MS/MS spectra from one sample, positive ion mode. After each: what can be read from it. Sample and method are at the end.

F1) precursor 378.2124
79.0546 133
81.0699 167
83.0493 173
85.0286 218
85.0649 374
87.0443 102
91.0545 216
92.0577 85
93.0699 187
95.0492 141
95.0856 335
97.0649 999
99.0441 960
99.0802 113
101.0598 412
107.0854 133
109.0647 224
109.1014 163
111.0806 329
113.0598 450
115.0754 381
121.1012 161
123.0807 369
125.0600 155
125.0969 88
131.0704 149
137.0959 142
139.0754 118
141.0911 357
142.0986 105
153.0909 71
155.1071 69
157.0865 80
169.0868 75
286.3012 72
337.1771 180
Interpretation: Composition C17H32NO8+; not identified further. (p = 0.95). Retention 10.0 min.
Ranked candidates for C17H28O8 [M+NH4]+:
C(OCC(COCC1CO1)(COCC1CO1)COCC1CO1)C1CO1 (0.25)
not listed (0.75)
Peak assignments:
79.0546: C6H7+
81.0699: C6H9+
83.0493: C5H7O+
85.0286: C4H5O2+
85.0649: C5H9O+
87.0443: C4H7O2+
91.0545: C7H7+
93.0699: C7H9+
95.0492: C6H7O+
95.0856: C7H11+
97.0649: C6H9O+
99.0441: C5H7O2+
99.0802: C6H11O+
101.0598: C5H9O2+
107.0854: C8H11+
109.0647: C7H9O+
109.1014: C8H13+
111.0806: C7H11O+
113.0598: C6H9O2+
115.0754: C6H11O2+
121.1012: C9H13+
125.0600: C7H9O2+
125.0969: C8H13O+
131.0704: C6H11O3+
137.0959: C9H13O+
139.0754: C8H11O2+
141.0911: C8H13O2+
153.0909: C9H13O2+
155.1071: C9H15O2+
157.0865: C8H13O3+
169.0868: C9H13O3+

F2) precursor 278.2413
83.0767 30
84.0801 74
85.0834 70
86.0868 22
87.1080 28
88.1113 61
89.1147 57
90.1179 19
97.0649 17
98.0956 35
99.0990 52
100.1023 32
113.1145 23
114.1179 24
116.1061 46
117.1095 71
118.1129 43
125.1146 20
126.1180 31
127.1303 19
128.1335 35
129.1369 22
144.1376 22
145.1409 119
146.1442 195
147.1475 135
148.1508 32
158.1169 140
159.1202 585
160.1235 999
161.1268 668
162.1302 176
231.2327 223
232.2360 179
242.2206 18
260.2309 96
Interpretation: Not annotated. Retention 10.2 min.

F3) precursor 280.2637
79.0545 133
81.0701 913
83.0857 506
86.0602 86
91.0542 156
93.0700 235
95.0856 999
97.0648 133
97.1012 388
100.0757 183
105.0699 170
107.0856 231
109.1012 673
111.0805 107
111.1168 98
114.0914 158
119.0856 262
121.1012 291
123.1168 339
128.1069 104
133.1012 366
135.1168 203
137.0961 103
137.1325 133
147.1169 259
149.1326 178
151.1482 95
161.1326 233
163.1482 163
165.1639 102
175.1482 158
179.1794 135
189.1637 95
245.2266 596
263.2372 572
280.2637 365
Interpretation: Composition C18H34NO+; not identified further. (p = 0.99). Retention 10.6 min.
Peak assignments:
79.0545: C6H7+
81.0701: C6H9+ (C12H25NO lost)
83.0857: C6H11+ (C12H23NO lost)
86.0602: C4H8NO+ (C14H26 lost)
91.0542: C7H7+ (C11H27NO lost)
93.0700: C7H9+ (C11H25NO lost)
95.0856: C7H11+ (C11H23NO lost)
97.0648: C6H9O+ (C12H25N lost)
97.1012: C7H13+ (C11H21NO lost)
100.0757: C5H10NO+ (C13H24 lost)
105.0699: C8H9+ (C10H25NO lost)
107.0856: C8H11+ (C10H23NO lost)
109.1012: C8H13+ (C10H21NO lost)
111.0805: C7H11O+ (C11H23N lost)
111.1168: C8H15+ (C10H19NO lost)
114.0914: C6H12NO+ (C12H22 lost)
119.0856: C9H11+ (C9H23NO lost)
121.1012: C9H13+ (C9H21NO lost)
123.1168: C9H15+ (C9H19NO lost)
128.1069: C7H14NO+ (C11H20 lost)
133.1012: C10H13+ (C8H21NO lost)
135.1168: C10H15+ (C8H19NO lost)
137.0961: C9H13O+ (C9H21N lost)
137.1325: C10H17+ (C8H17NO lost)
147.1169: C11H15+ (C7H19NO lost)
149.1326: C11H17+ (C7H17NO lost)
151.1482: C11H19+ (C7H15NO lost)
163.1482: C12H19+ (C6H15NO lost)
165.1639: C12H21+ (C6H13NO lost)
179.1794: C13H23+ (C5H11NO lost)
245.2266: C18H29+ (H2O + NH3 lost)
263.2372: C18H31O+ (NH3 lost)
280.2637: C18H34NO+ (precursor)

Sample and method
Source given for the study: environmental samples
MS platform: Q Exactive
Study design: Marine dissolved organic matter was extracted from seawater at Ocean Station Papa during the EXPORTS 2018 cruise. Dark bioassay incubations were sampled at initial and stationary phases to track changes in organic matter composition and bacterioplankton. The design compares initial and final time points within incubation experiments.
Run details: material: seawater dissolved organic matter extract; setting: dark incubation experiment; time: initial; extract: PPL solid-phase extraction, methanol eluate
Dataset: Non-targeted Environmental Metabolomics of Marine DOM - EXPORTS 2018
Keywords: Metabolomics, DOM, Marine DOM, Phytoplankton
